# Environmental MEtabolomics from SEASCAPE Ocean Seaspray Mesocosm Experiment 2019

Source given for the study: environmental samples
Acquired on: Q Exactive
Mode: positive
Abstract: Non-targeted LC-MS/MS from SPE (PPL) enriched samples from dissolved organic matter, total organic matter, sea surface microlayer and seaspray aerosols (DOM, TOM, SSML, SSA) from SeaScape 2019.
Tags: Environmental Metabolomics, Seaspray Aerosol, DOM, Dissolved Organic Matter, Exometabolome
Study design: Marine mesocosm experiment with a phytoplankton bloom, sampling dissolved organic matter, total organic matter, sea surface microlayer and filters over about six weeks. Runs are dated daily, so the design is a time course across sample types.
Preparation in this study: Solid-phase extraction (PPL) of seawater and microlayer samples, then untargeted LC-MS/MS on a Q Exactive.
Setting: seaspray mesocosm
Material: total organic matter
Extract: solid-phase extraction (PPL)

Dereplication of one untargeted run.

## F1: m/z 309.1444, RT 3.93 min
151.0611,123; 247.1440,98 "C14H19N2O2+ (loss of CH2O3)"; 249.1230,108 "C13H17N2O3+ (loss of C2H4O2)"; 263.1390,180 "C14H19N2O3+ (loss of CH2O2)"; 277.1192,167;
277.1520,95; 291.0990,168; 291.1347,398 "C15H19N2O4+ (loss of H2O)"; 291.1715,115; 309.1462,1000 "precursor"
ID: Composition C15H21N2O5+; not identified further.

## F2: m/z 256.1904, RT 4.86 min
100.0755,86 "C5H10NO+"; 130.0861,29 "C6H12NO2+"; 138.1278,53 "C9H16N+"; 182.0807,19; 196.0966,42;
210.1118,20; 224.0909,25; 238.1072,20; 238.1801,99 "C14H24NO2+ (loss of H2O)"; 256.1904,1000 "precursor"
ID: Best ion formula, uncertain: C14H26NO3+.

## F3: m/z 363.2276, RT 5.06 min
105.0698,229 "C8H9+"; 109.1011,73 "C8H13+"; 118.0499,125 "C4H8NO3+"; 119.0855,102 "C9H11+"; 145.1013,51 "C11H13+";
229.1587,109 "C16H21O+"; 246.1855,64 "C16H24NO+"; 319.2019,749 "C18H27N2O3+ (loss of C2H4O)"; 345.2174,105 "C20H29N2O3+ (loss of H2O)"; 363.2267,1000 "precursor"
ID: Best ion formula, uncertain: C20H31N2O4+.

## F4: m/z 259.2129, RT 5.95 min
60.0555,169; 84.0442,55 "C4H6NO+"; 86.0962,66 "C5H12N+"; 114.0661,608 "C4H8N3O+"; 114.1276,143 "C7H16N+";
168.1383,1000 "C10H18NO+ (loss of C2H9N3O)"; 200.1645,203 "C11H22NO2+ (loss of CH5N3)"; 210.1601,518 "C11H20N3O+ (loss of CH7NO)"; 242.1864,71 "C12H24N3O2+ (loss of NH3)"; 259.2119,210 "precursor"
ID: C12H27N4O2+; most likely C12H26N4O2 as [M+H]+. No structure assigned. Likely class: Carboxylic acids and derivatives.

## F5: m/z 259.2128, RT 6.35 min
60.0554,151; 84.0442,63 "C4H6NO+"; 114.0661,574 "C4H8N3O+"; 114.1276,140 "C7H16N+"; 168.1384,1000 "C10H18NO+ (loss of C2H9N3O)";
200.1645,194 "C11H22NO2+ (loss of CH5N3)"; 210.1602,493 "C11H20N3O+ (loss of CH7NO)"; 242.1863,61 "C12H24N3O2+ (loss of NH3)"; 259.2125,209 "precursor"
ID: C12H27N4O2+; most likely C12H26N4O2 as [M+H]+. No structure assigned.

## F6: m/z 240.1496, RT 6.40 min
147.0917,488 "C9H11N2+ (loss of C6H7N)"; 180.1018,42; 195.0916,688 "C13H11N2+ (loss of C2H7N)"; 222.1129,29; 240.1499,1000 "precursor"
ID: C15H18N3+; most likely C15H17N3 as [M+H]+. No structure assigned.
Candidates for C15H17N3 [M+H]+, with the chance of each: 1,1-dimethyl-2,3-diphenylguanidine, CN(C)C(=Nc1ccccc1)Nc1ccccc1 (43%); something else (57%)

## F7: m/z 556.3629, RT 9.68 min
121.0649,29 "C8H9O+"; 146.0964,48 "C10H12N+"; 148.1121,655 "C10H14N+"; 149.1154,42; 150.1277,271 "C10H16N+";
164.1072,43 "C10H14NO+"; 166.1230,55 "C10H16NO+"; 290.2112,78 "C18H28NO2+"; 538.3525,60 "C33H48NO5+ (loss of H2O)"; 556.3635,1000 "precursor"
ID: The ion is best explained as C33H50NO6+.

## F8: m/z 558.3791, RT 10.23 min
146.0966,42 "C10H12N+"; 148.1122,1000 "C10H14N+"; 149.1155,86; 150.1277,151 "C10H16N+"; 166.1226,64 "C10H16NO+";
540.3687,72 "C33H50NO5+ (loss of H2O)"
ID: The ion is best explained as C33H52NO6+.

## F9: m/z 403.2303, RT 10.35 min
331.2094,1000 "C15H32NaO6+ (loss of C3H4O2)"; 403.2303,693 "precursor"
ID: C18H36NaO8+; most likely C18H36O8 as [M+Na]+. No structure assigned.
Candidates for C18H36O8 [M+Na]+, with the chance of each: CCC(C)COCCOCCOCCOCCOCCOCCC(=O)O (27%); CCCCCOCCOCCOCCOCCOCCOCCC(=O)O (22%); CC(O)COC(C)COC(C)COC(C)COC(C)COCCC(=O)O (5%); something else (46%)

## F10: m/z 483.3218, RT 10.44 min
134.0966,29 "C9H12N+"; 152.1073,27 "C9H14NO+"; 163.1121,22 "C11H15O+"; 333.2175,13 "C19H29N2O3+"; 348.2531,13 "C21H34NO3+";
437.3166,25 "C28H41N2O2+ (loss of CH2O2)"; 455.3280,42 "C28H43N2O3+ (loss of CO)"; 465.3119,120 "C29H41N2O3+ (loss of H2O)"; 466.3152,38; 483.3223,1000 "precursor"
ID: Composition C29H43N2O4+; not identified further.

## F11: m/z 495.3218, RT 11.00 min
100.1142,32; 119.0878,28; 134.0988,34; 147.1167,44 "C11H15+"; 152.1068,105 "C9H14NO+";
175.1117,73 "C12H15O+"; 285.1958,64 "C18H25N2O+"; 303.2067,551 "C18H27N2O2+"; 477.3125,130; 495.3219,1000 "precursor"
ID: Composition C30H43N2O4+; not identified further.

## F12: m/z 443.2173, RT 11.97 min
116.0705,707 "C5H10NO2+"; 135.0804,75 "C9H11O+"; 147.0804,56 "C10H11O+"; 161.0962,120 "C11H13O+"; 173.0961,316 "C12H13O+";
234.1124,1000 "C13H16NO3+"; 401.2072,167 "C22H29N2O5+ (loss of C2H2O)"; 425.2043,64; 443.2132,62 "precursor"
ID: Composition C24H31N2O6+; not identified further. Likely class: Benzene and substituted derivatives.

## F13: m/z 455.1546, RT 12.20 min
113.0230,57 "C5H5O3+"; 149.0233,256 "C8H5O3+"; 157.0497,337 "C7H9O4+"; 163.0392,379 "C9H7O3+"; 193.0498,393 "C10H9O4+";
207.0654,1000 "C11H11O4+"; 255.0866,85 "C12H15O6+"; 281.1021,672 "C14H17O6+"; 348.2533,101; 393.1187,260 "C19H21O9+ (loss of C2H6O2)"
ID: C21H27O11+; most likely C21H26O11 as [M+H]+. No structure assigned.

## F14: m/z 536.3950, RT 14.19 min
98.0963,75 "C6H12N+"; 482.3632,377 "C31H48NO3+ (loss of 3 H2O)"; 483.3655,47; 500.2823,42; 500.3125,53;
500.3737,1000 "C31H50NO4+ (loss of 2 H2O)"; 501.3770,114; 518.3841,675 "C31H52NO5+ (loss of H2O)"; 519.3885,86; 536.3948,247 "precursor"
ID: Composition C31H54NO6+; not identified further.

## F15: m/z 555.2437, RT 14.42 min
69.0697,145 "C5H9+"; 149.0234,679 "C8H5O3+"; 193.0497,1000 "C10H9O4+"; 207.0652,222 "C11H11O4+"; 217.0860,522 "C13H13O3+";
255.0860,438 "C12H15O6+"; 261.1122,141 "C15H17O4+"; 275.1280,146 "C16H19O4+"; 323.1489,490 "C17H23O6+"; 351.1803,220 "C19H27O6+"
ID: Best ion formula, uncertain: C27H39O12+.

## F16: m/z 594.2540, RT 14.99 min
140.1437,51; 152.1434,792 "C10H18N+"; 206.1901,52 "C14H24N+"; 224.2009,1000 "C14H26NO+"; 250.2166,105 "C16H28NO+";
252.1956,115 "C15H26NO2+"; 540.4421,51; 558.4525,143; 576.4630,164
ID: Composition C29H40NO12+; not identified further. This ion alone may not settle the call.

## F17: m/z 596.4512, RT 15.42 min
111.0803,207 "C7H11O+"; 156.1020,1000 "C8H14NO2+"; 266.2114,197 "C16H28NO2+"; 284.2219,178 "C16H30NO3+"; 294.2066,345 "C17H28NO3+";
312.2169,671 "C17H30NO4+"; 542.4200,335 "C34H56NO4+ (loss of 3 H2O)"; 560.4308,621 "C34H58NO5+ (loss of 2 H2O)"; 561.4337,186; 578.4413,380 "C34H60NO6+ (loss of H2O)"
ID: Composition C34H62NO7+; not identified further.

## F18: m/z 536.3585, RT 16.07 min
86.0962,46 "C5H12N+"; 104.1069,1000 "C5H14NO+"; 132.1019,331 "C6H14NO2+"; 178.1076,91 "C7H16NO4+"
ID: Precursor ion composition C30H50NO7+; no structure assigned.

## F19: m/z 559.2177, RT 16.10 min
149.0234,1000 "C8H5O3+"; 171.0438,42 "C11H7O2+"; 189.0547,445 "C11H9O3+"; 193.0496,209 "C10H9O4+"; 207.0652,59 "C11H11O4+";
233.0811,83 "C13H13O4+"; 247.0966,44 "C14H15O4+"; 255.0868,44 "C12H15O6+"; 341.0658,264 "C18H13O7+"; 385.0907,54 "C20H17O8+"
ID: Best ion formula, uncertain: C29H35O11+.

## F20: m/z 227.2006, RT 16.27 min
69.0697,315 "C5H9+"; 95.0854,513 "C7H11+"; 100.1120,827; 109.1011,639 "C8H13+"; 121.1014,413 "C9H13+";
135.1171,370; 149.1327,505 "C11H17+ (loss of C3H10O2)"; 151.1482,1000 "C11H19+ (loss of C3H8O2)"; 191.1798,402 "C14H23+ (loss of 2 H2O)"; 209.1652,432
ID: C14H27O2+; most likely C14H26O2 as [M+H]+. No structure assigned.

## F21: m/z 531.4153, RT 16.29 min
70.0649,254 "C4H8N+"; 95.0853,152 "C7H11+"; 109.1010,142 "C8H13+"; 114.0911,310 "C6H12NO+"; 130.0861,165 "C6H12NO2+";
147.1127,1000 "C6H15N2O2+"; 149.1325,195 "C11H17+"; 191.1027,143 "C7H15N2O4+"; 197.1648,153 "C11H21N2O+"; 215.1752,206 "C11H23N2O2+"
ID: Composition C32H55N2O4+; not identified further.

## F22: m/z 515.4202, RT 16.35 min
81.0697,99 "C6H9+"; 114.0912,795 "C6H12NO+"; 131.1178,1000 "C6H15N2O+"; 135.1168,76 "C10H15+"; 143.1179,152 "C7H15N2O+";
149.1323,116 "C11H17+"; 199.1807,138 "C11H23N2O+"; 335.3054,104 "C21H39N2O+"; 403.3682,238 "C26H47N2O+"; 471.4301,169 "C31H55N2O+ (loss of CO2)"
ID: C32H55N2O3+; most likely C32H54N2O3 as [M+H]+. No structure assigned.

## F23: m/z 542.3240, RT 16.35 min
147.1162,21 "C11H15+"; 156.1016,67 "C8H14NO2+"; 259.1336,20 "C16H19O3+"; 432.2710,59; 450.2773,138 "C25H41NO4P+ (loss of C3H8O3)";
468.2876,116 "C25H43NO5P+ (loss of C3H6O2)"; 486.3096,46 "C26H47O6P+•"; 506.3111,51; 524.3138,193 "C28H47NO6P+ (loss of H2O)"; 542.3247,1000 "precursor"
ID: Best formula C28H48NO7P as [M+H]+; not identified further.

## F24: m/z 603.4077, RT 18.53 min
104.1069,410; 132.1020,113; 149.0235,123 "C8H5O3+"; 561.3612,1000 "C27H54NaO10+ (loss of C3H6)"; 562.3647,297
ID: Composition C30H60NaO10+; not identified further. Likely class: Organooxygen compounds. This ion alone may not settle the call.

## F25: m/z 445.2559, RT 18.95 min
95.0854,175 "C7H11+"; 109.1010,138 "C8H13+"; 123.1168,132 "C9H15+"; 185.1150,464 "C8H18NaO3+"; 189.0157,323 "C8H6NaO4+";
301.1411,307 "C16H22NaO4+"; 333.1310,867 "C16H22NaO6+"; 393.3177,142; 427.3076,218; 445.2552,1000 "precursor"
ID: C24H38NaO6+; most likely C24H38O6 as [M+Na]+. No structure assigned.

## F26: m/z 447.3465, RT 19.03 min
83.0854,616 "C6H11+"; 95.0854,583 "C7H11+"; 107.0855,281 "C8H11+"; 123.0804,675 "C8H11O+"; 133.1012,321 "C10H13+";
141.0911,1000 "C8H13O2+"; 175.1483,628 "C13H19+"; 193.1588,646 "C13H21O+"; 199.1481,312 "C15H19+"; 201.1641,756 "C15H21+"
ID: Composition C28H47O4+; not identified further.

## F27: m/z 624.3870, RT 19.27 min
83.0853,199 "C6H11+"; 95.0853,218 "C7H11+"; 97.1010,618 "C7H13+"; 109.1009,188 "C8H13+"; 125.0960,1000 "C8H13O+";
171.1017,239 "C9H15O3+"; 184.0733,509 "C5H15NO4P+"; 189.1121,921 "C9H17O4+"; 227.1278,317 "C12H19O4+"; 483.3681,512 "C28H51O6+"
ID: Composition C30H59NO10P+; not identified further. Likely class: Glycerophospholipids.

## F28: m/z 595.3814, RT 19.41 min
127.0367,175 "C4H8NaO3+"; 155.0679,252 "C6H12NaO3+"; 171.0630,296 "C6H12NaO4+"; 199.0944,385 "C8H16NaO4+"; 215.0895,199 "C8H16NaO5+";
243.1208,333 "C10H20NaO5+"; 331.1737,313; 469.2406,215 "C22H38NaO9+"; 509.2718,1000 "C25H42NaO9+ (loss of C6H14)"; 510.2754,257
ID: C31H56NaO9+; most likely C31H56O9 as [M+Na]+. No structure assigned. Likely class: Benzene and substituted derivatives.
Candidates for C31H56O9 [M+Na]+, with the chance of each: CCCCCCC(C)(C)c1ccc(OCCOCCOCCOCCOCCOCCOCCOCCO)cc1 (34%); CCC(C)(C)CC(C)(C)c1ccc(OCCOCCOCCOCCOCCOCCOCCOCCO)cc1 (in silico) (3%); something else (63%)

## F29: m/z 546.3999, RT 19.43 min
71.0854,311 "C5H11+"; 85.1010,239 "C6H13+"; 89.0595,1000; 104.1069,298; 121.0648,544 "C8H9O+";
133.0860,660; 147.0806,181 "C10H11O+"; 165.0912,272 "C10H13O2+"; 247.2057,824 "C17H27O+"; 291.2322,481 "C19H31O2+"
ID: Composition C29H56NO8+; not identified further.

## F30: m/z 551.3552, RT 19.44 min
127.0363,288 "C4H8NaO3+"; 155.0680,311 "C6H12NaO3+"; 171.0629,386 "C6H12NaO4+"; 199.0941,541 "C8H16NaO4+"; 215.0891,209 "C8H16NaO5+";
271.1524,181 "C12H24NaO5+"; 287.1465,349 "C12H24NaO6+"; 425.2140,310 "C20H34NaO8+"; 465.2461,1000 "C23H38NaO8+ (loss of C6H14)"; 466.2481,222
ID: C29H52NaO8+; most likely C29H52O8 as [M+Na]+. No structure assigned.
Candidates for C29H52O8 [M+Na]+, with the chance of each: CCCCCCC(C)(C)c1ccc(OCCOCCOCCOCCOCCOCCOCCO)cc1 (48%); CCC(C)(C)CC(C)(C)c1ccc(OCCOCCOCCOCCOCCOCCOCCO)cc1 (in silico) (3%); something else (49%)

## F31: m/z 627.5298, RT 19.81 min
70.0649,246 "C4H8N+"; 115.0865,1000 "C5H11N2O+"; 116.0705,185 "C5H10NO2+"; 133.0969,56 "C5H13N2O2+"; 333.2901,77 "C21H37N2O+";
351.3007,74 "C21H39N2O2+"; 352.2839,185 "C21H38NO3+"
ID: C36H71N2O6+; most likely C36H70N2O6 as [M+H]+. No structure assigned.

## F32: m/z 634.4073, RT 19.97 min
67.0540,291 "C5H7+"; 81.0700,157 "C6H9+"; 83.0854,158 "C6H11+"; 95.0854,268 "C7H11+"; 109.1012,1000 "C8H13+";
155.1072,159 "C9H15O2+"; 173.1177,290 "C9H17O3+"; 198.1488,184 "C11H20NO2+"; 339.2903,162; 493.3891,329 "C30H53O5+"
ID: Composition C32H61NO9P+; not identified further.

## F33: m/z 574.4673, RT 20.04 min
104.1068,1000 "C5H14NO+"; 132.1019,257 "C6H14NO2+"; 574.4678,244 "precursor"
ID: Composition C32H64NO7+; not identified further.

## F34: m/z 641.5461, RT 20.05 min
70.0649,231 "C4H8N+"; 115.0864,1000 "C5H11N2O+"; 116.0704,170 "C5H10NO2+"; 133.0971,46 "C5H13N2O2+"; 159.0761,42 "C6H11N2O3+";
236.1497,58 "C10H22NO5+"; 347.3056,77 "C22H39N2O+"; 365.3162,83 "C22H41N2O2+"; 366.2998,182 "C22H40NO3+"; 404.2645,51
ID: C37H73N2O6+; most likely C37H72N2O6 as [M+H]+. No structure assigned.
Candidates for C37H72N2O6 [M+H]+, with the chance of each: CC(C)CCCCCCCCCCCC(CC(=O)NC(CCCN)C(=O)O)OC(=O)CC(O)CCCCCCCCCC(C)C (in silico) (12%); CC(C)CCCCCCCCCCCC(O)CC(=O)NC(CCCN)C(=O)OC(CCCCCCCCCC(C)C)CC(=O)O (in silico) (4%); something else (84%)

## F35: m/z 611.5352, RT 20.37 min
70.0649,319 "C4H8N+"; 115.0865,1000 "C5H11N2O+"; 116.0704,135 "C5H10NO2+"; 116.0897,42; 130.0862,68 "C6H12NO2+";
133.0970,53 "C5H13N2O2+"; 333.2902,79 "C21H37N2O+"; 351.3006,94 "C21H39N2O2+"; 352.2834,158; 369.3107,57 "C21H41N2O3+"
ID: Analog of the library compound (CCCCCCCCCCCCCCC(=O)OC(CCCCCCC)CCCCCCC(=O)NC(CCCN)C(=O)O); mass difference +14.0157, +CH2. Ion C36H71N2O5+, neutral C36H70N2O5. The link is tentative.

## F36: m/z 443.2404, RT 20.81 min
83.0855,183 "C6H11+"; 111.0804,181 "C7H11O+"; 121.1017,117 "C9H13+"; 143.1067,192 "C8H15O2+"; 171.0055,179;
183.0993,919 "C8H16NaO3+"; 189.0156,378 "C8H6NaO4+"; 301.1416,347 "C16H22NaO4+"; 331.1154,1000 "C16H20NaO6+"; 432.0101,123
ID: C24H36NaO6+; most likely C24H36O6 as [M+Na]+. No structure assigned.

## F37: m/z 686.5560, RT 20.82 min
104.1068,1000 "C5H14NO+"; 132.1018,339 "C6H14NO2+"; 178.1075,56 "C7H16NO4+"; 192.1229,42 "C8H18NO4+"; 458.3471,85 "C25H48NO6+"
ID: C39H76NO8+; most likely C39H75NO8 as [M+H]+. No structure assigned. Likely class: Glycerolipids.

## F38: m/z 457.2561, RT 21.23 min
83.0854,188 "C6H11+"; 97.1011,416 "C7H13+"; 125.0961,291 "C8H13O+"; 157.1224,515 "C9H17O2+"; 171.0056,175;
189.0160,721 "C8H6NaO4+"; 197.1151,529 "C9H18NaO3+"; 301.1413,879 "C16H22NaO4+"; 345.1312,1000 "C17H22NaO6+"; 457.2542,757 "precursor"
ID: C25H38NaO6+; most likely C25H38O6 as [M+Na]+. No structure assigned. Likely class: Benzene and substituted derivatives.
